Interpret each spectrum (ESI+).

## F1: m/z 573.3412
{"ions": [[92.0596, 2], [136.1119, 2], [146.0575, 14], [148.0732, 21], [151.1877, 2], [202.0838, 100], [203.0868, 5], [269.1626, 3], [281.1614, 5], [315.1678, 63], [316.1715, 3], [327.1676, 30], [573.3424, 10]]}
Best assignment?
Unknown. Observed at 347 s.

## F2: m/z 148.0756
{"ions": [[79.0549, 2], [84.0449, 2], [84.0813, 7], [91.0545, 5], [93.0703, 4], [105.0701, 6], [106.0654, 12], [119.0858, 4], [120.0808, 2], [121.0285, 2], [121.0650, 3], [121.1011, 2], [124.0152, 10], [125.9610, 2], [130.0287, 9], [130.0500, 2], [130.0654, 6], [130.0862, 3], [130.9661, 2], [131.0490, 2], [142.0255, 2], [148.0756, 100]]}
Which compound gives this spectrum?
The ion is C9H10NO+. Observed at 178 s.
Assigned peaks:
79.0549 C6H7+ (C3H3NO lost)
84.0449 C4H6NO+ (C5H4 lost)
91.0545 C7H7+ (C2H3NO lost)
93.0703 C7H9+ (C2HNO lost)
105.0701 C8H9+ (HNCO lost)
106.0654 C7H8N+ (C2H2O lost)
120.0808 C8H10N+ (CO lost)
121.0650 C8H9O+ (HCN lost)
130.0654 C9H8N+ (H2O lost)
131.0490 C9H7O+ (NH3 lost)
148.0756 C9H10NO+ precursor
Chance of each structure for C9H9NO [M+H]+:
O=C1CCc2ccccc2N1 13%
2,3-dihydro-1H-quinolin-4-one, O=C1CCNc2ccccc21 4%
Indole-3-carbinol, OCc1c[nH]c2ccccc12 4%
not listed 79%

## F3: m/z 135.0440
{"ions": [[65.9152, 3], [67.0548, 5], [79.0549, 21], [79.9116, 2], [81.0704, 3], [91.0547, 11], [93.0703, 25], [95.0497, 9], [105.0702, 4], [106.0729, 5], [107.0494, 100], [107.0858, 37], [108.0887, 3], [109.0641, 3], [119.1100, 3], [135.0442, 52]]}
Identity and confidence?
The ion is C8H7O2+. Possibly formed in the source. Observed at 279 s.
Assigned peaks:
79.0549 C6H7+ (C2O2 lost)
91.0547 C7H7+ (CO2 lost)
107.0494 C7H7O+ (CO lost)
135.0442 C8H7O2+ precursor

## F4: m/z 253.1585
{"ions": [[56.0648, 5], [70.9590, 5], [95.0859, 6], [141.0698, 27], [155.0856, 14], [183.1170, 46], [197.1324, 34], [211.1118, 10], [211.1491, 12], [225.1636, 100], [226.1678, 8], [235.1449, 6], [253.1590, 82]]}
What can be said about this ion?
Ion formula probably C18H21O+. Observed at 365 s.
Assigned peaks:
95.0859 C7H11+
141.0698 C11H9+
155.0856 C12H11+ (C6H10O lost)
183.1170 C14H15+ (C4H6O lost)
197.1324 C15H17+ (C3H4O lost)
211.1118 C15H15O+ (C3H6 lost)
211.1491 C16H19+ (C2H2O lost)
225.1636 C17H21+ (CO lost)
253.1590 C18H21O+ precursor

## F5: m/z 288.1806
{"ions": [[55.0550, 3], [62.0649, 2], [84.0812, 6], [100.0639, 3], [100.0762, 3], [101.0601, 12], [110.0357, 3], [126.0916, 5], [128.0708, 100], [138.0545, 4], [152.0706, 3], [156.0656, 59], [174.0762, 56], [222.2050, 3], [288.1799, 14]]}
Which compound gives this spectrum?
C14H26NO5+; most likely C14H25NO5 as [M+H]+. No structure assigned. Observed at 163 s.
Assigned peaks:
84.0812 C5H10N+
101.0601 C5H9O2+
126.0916 C7H12NO+
128.0708 C6H10NO2+
138.0545 C7H8NO2+
156.0656 C7H10NO3+
174.0762 C7H12NO4+
288.1799 C14H26NO5+ precursor

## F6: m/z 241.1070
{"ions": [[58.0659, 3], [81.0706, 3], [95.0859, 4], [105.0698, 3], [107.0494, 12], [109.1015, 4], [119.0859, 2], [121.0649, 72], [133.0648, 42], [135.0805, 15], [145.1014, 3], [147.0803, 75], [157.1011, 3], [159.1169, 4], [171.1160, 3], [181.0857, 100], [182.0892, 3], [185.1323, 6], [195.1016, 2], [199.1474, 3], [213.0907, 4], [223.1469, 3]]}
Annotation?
C12H17O5+; most likely C12H16O5 as [M+H]+. No structure assigned. Observed at 226 s.
Assigned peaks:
107.0494 C7H7O+
121.0649 C8H9O+
133.0648 C9H9O+
135.0805 C9H11O+
147.0803 C10H11O+ (C2H6O4 lost)
181.0857 C10H13O3+ (C2H4O2 lost)

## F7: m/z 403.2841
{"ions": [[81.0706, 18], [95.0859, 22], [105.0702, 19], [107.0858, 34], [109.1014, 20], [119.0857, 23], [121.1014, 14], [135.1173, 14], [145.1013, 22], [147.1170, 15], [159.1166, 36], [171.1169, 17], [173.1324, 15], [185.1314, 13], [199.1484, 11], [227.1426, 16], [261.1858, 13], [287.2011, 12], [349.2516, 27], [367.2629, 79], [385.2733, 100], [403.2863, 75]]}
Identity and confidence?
Level 3: related to the [M+H-2H2O]+ ion of Muricholic acid, CC(CCC(=O)O)C1CCC2C3C(O)C(O)C4CC(O)CCC4(C)C3CCC12C, with +CH2O (+30.0106 Da). 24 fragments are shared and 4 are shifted. That gives C25H39O4+. The link is tentative. Observed at 275 s.
Assigned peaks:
81.0706 C6H9+
95.0859 C7H11+
105.0702 C8H9+
107.0858 C8H11+
109.1014 C8H13+
119.0857 C9H11+
121.1014 C9H13+
135.1173 C10H15+
145.1013 C11H13+
147.1170 C11H15+
159.1166 C12H15+
173.1324 C13H17+
199.1484 C15H19+
227.1426 C16H19O+
367.2629 C25H35O2+ (2 H2O lost)
385.2733 C25H37O3+ (H2O lost)
403.2863 C25H39O4+ precursor

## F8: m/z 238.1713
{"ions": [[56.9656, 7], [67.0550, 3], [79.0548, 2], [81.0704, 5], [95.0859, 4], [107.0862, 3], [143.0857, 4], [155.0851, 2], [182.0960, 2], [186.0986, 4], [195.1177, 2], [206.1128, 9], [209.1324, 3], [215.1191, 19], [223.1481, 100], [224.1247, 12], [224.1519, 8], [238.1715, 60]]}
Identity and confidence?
Unassigned. Observed at 317 s.

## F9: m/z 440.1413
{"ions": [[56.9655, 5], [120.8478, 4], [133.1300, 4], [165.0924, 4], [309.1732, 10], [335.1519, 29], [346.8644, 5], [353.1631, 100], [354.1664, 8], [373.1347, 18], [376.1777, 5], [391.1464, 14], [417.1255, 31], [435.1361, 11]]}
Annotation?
No confident match or formula. Observed at 219 s.

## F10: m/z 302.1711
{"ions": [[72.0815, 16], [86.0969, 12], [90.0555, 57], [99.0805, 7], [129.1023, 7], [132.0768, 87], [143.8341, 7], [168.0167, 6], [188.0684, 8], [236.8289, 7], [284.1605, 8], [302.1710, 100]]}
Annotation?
Formula only (level 4): C13H23N3O5, [M+H]+. Observed at 132 s.
Assigned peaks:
72.0815 C4H10N+
86.0969 C5H12N+
90.0555 C3H8NO2+
99.0805 C6H11O+
129.1023 C6H13N2O+
132.0768 C4H10N3O2+
284.1605 C13H22N3O4+ (H2O lost)
302.1710 C13H24N3O5+ precursor

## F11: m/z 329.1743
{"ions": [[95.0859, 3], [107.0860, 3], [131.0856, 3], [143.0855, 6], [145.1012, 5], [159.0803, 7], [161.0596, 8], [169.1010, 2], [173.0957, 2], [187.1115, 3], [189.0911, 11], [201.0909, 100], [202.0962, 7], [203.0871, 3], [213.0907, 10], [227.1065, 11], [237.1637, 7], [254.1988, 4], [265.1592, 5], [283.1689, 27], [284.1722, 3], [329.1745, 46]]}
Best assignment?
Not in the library, but it fragments like 1,4a-dimethyl-9-oxo-7-propan-2-yl-3,4,10,10a-tetrahydro-2H-phenanthrene-1-carboxylic acid (CC(C)c1ccc2c(c1)C(=O)CC1C(C)(C(=O)O)CCCC21C) offset by +13.9793 = +O -H2. 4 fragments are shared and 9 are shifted. Likely C20H24O4, observed as [M+H]+. The scaffold is a hypothesis. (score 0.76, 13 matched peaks). Observed at 239 s.
Assigned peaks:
107.0860 C8H11+
131.0856 C10H11+
161.0596 C10H9O2+
173.0957 C12H13O+
187.1115 C13H15O+
201.0909 C13H13O2+
213.0907 C14H13O2+
227.1065 C15H15O2+
265.1592 C19H21O+ (CH2O2 + H2O lost)
283.1689 C19H23O2+ (CH2O2 lost)
329.1745 C20H25O4+ precursor

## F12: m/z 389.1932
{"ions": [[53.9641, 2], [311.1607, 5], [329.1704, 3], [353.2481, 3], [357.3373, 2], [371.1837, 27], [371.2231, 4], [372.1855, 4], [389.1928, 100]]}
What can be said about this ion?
The ion is C20H30NaO6+. Observed at 211 s.
Assigned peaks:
371.1837 C20H28NaO5+ (H2O lost)
389.1928 C20H30NaO6+ precursor

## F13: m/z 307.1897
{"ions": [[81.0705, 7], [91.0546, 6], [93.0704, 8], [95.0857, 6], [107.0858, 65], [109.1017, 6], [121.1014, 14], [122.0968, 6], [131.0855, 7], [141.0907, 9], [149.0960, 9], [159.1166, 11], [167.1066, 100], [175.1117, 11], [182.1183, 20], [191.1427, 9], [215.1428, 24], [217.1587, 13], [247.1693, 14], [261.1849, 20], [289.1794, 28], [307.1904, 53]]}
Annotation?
Ion formula probably C18H27O4+. Observed at 225 s.
Assigned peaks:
81.0705 C6H9+
91.0546 C7H7+
93.0704 C7H9+
95.0857 C7H11+
107.0858 C8H11+
109.1017 C8H13+
121.1014 C9H13+
131.0855 C10H11+
141.0907 C8H13O2+
149.0960 C10H13O+
159.1166 C12H15+
167.1066 C10H15O2+
175.1117 C12H15O+
191.1427 C13H19O+
215.1428 C15H19O+ (C3H8O3 lost)
217.1587 C15H21O+ (C3H6O3 lost)
247.1693 C16H23O2+ (C2H4O2 lost)
261.1849 C17H25O2+ (CH2O2 lost)
289.1794 C18H25O3+ (H2O lost)
307.1904 C18H27O4+ precursor

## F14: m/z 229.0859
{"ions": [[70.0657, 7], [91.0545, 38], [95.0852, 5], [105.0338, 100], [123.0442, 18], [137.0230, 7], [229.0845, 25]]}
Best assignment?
The ion is C14H13O3+. Observed at 123 s.
Assigned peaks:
91.0545 C7H7+
105.0338 C7H5O+
123.0442 C7H7O2+
137.0230 C7H5O3+ (C7H8 lost)
229.0845 C14H13O3+ precursor

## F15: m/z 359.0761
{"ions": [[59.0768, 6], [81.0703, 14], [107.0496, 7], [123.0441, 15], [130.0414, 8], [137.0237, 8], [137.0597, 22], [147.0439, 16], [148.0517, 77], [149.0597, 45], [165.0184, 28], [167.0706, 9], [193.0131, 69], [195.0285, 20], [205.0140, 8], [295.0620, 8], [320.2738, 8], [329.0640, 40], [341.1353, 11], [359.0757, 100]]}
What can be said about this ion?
C18H15O8+; most likely C18H14O8 as [M+H]+. No structure assigned. Observed at 178 s.
Assigned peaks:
81.0703 C6H9+
107.0496 C7H7O+
123.0441 C7H7O2+
130.0414 C9H6O+•
137.0237 C7H5O3+
137.0597 C8H9O2+
147.0439 C9H7O2+
148.0517 C9H8O2+•
149.0597 C9H9O2+
165.0184 C8H5O4+
193.0131 C9H5O5+
195.0285 C9H7O5+
359.0757 C18H15O8+ precursor
Chance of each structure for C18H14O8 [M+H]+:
O=c1ccc2cc3c(c(O)c2o1)OC(CO)C(c1ccc(O)c(O)c1)O3 (in silico) 6%
O=c1ccc2cc(O)c3c(c2o1)OC(CO)C(c1ccc(O)c(O)c1)O3 (in silico) 6%
not listed 88%

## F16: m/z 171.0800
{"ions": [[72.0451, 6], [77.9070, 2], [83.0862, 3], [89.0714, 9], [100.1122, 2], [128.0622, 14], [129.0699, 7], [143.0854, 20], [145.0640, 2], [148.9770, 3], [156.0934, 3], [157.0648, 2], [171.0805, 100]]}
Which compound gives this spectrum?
The ion is C12H11O+. Observed at 363 s.
Assigned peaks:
128.0622 C10H8+•
129.0699 C10H9+ (C2H2O lost)
143.0854 C11H11+ (CO lost)
157.0648 C11H9O+ (CH2 lost)
171.0805 C12H11O+ precursor

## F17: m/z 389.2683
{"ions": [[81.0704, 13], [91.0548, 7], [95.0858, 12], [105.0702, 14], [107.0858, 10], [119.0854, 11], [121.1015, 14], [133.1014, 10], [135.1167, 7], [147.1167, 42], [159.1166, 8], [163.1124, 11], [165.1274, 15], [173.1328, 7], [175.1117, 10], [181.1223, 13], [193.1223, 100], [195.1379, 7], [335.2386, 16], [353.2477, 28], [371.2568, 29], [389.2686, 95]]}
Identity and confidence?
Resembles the [M+H-H2O]+ spectrum of ChenoDeoxyCholic acid (CC(CCC(=O)O)C1CCC2C3C(O)CC4CC(O)CCC4(C)C3CCC12C, m/z 375.2894); the precursor differs by +O -H2. (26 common, 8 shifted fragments) Ion formula C24H37O4+. The scaffold is a hypothesis. Observed at 299 s.
Assigned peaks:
81.0704 C6H9+
91.0548 C7H7+
95.0858 C7H11+
105.0702 C8H9+
107.0858 C8H11+
119.0854 C9H11+
121.1015 C9H13+
133.1014 C10H13+
135.1167 C10H15+
147.1167 C11H15+
159.1166 C12H15+
163.1124 C11H15O+
173.1328 C13H17+
175.1117 C12H15O+
181.1223 C11H17O2+
193.1223 C12H17O2+
195.1379 C12H19O2+
353.2477 C24H33O2+ (2 H2O lost)
389.2686 C24H37O4+ precursor

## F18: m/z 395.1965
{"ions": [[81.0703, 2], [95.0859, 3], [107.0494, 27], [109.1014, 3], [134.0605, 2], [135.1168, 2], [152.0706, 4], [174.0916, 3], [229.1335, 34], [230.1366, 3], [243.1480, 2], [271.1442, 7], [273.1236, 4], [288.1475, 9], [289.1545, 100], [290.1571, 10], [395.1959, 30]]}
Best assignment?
C23H27N2O4+; most likely C23H26N2O4 as [M+H]+. No structure assigned. Observed at 306 s.
Assigned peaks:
107.0494 C7H7O+
152.0706 C8H10NO2+
229.1335 C14H17N2O+
271.1442 C16H19N2O2+
273.1236 C15H17N2O3+
289.1545 C16H21N2O3+
395.1959 C23H27N2O4+ precursor

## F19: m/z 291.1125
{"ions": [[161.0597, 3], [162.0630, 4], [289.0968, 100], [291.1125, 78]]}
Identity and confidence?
Ion C18H15N2O2+; neutral C18H14N2O2, RDBE 13; structure open. Observed at 261 s.

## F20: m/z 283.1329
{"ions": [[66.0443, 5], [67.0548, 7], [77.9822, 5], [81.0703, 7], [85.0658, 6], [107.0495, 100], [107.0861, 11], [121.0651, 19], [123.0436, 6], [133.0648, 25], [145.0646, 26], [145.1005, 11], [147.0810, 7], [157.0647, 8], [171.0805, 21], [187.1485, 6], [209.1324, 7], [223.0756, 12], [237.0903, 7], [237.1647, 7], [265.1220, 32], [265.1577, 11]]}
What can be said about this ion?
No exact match. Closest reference: Enterodiol, OCC(Cc1cccc(O)c1)C(CO)Cc1cccc(O)c1 ([M+H-H2O]+ 285.1485), shifted by -2.0157 (-H2). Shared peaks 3, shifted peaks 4. Ion formula C18H19O3+. Treat the relationship as a lead only. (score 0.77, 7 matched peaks). Observed at 189 s.
Assigned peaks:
107.0495 C7H7O+
121.0651 C8H9O+
133.0648 C9H9O+
145.0646 C10H9O+
147.0810 C10H11O+
157.0647 C11H9O+
171.0805 C12H11O+
265.1220 C18H17O2+ (H2O lost)

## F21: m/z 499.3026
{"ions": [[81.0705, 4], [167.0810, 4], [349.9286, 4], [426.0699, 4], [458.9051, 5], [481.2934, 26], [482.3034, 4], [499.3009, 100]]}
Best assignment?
C28H44NaO6+; most likely C28H44O6 as [M+Na]+. No structure assigned. Observed at 299 s.
Assigned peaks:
81.0705 C6H9+
481.2934 C28H42NaO5+ (H2O lost)
499.3009 C28H44NaO6+ precursor

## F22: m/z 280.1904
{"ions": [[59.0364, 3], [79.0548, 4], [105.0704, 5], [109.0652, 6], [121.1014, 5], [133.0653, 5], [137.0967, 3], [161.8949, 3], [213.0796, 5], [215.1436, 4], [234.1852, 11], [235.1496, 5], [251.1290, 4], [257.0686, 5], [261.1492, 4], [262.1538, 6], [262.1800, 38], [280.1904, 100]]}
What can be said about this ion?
The ion is C16H26NO3+. Observed at 208 s.
Assigned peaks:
79.0548 C6H7+
105.0704 C8H9+
109.0652 C7H9O+
121.1014 C9H13+
133.0653 C9H9O+
137.0967 C9H13O+
215.1436 C15H19O+ (CH7NO2 lost)
234.1852 C15H24NO+ (CH2O2 lost)
262.1800 C16H24NO2+ (H2O lost)
280.1904 C16H26NO3+ precursor

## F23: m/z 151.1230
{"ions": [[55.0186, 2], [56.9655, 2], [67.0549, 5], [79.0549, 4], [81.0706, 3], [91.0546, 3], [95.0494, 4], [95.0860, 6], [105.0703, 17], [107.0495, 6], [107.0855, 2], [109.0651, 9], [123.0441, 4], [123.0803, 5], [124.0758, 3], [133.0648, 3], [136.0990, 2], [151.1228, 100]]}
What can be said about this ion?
The ion is C9H15N2+. Observed at 35 s.
Assigned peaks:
67.0549 C5H7+ (C4H8N2 lost)
79.0549 C6H7+ (C3H8N2 lost)
81.0706 C6H9+ (C3H6N2 lost)
91.0546 C7H7+ (C2H8N2 lost)
95.0860 C7H11+ (C2H4N2 lost)
105.0703 C8H9+ (CH6N2 lost)
107.0855 C8H11+ (CH4N2 lost)
136.0990 C8H12N2+•
151.1228 C9H15N2+ precursor

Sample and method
Sample origin: Rattus norvegicus
Acquired on: Q Exactive
Time: time point 2
Strain: Sprague Dawley
Material: feces
Method: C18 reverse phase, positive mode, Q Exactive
Latitude and longitude as deposited: 42.06 N, 87.67 W
Extract: methanol-water methanol-water (1:1)
Treatment: control diet
Data set: ONR Primary - Stool and Plasma
MassIVE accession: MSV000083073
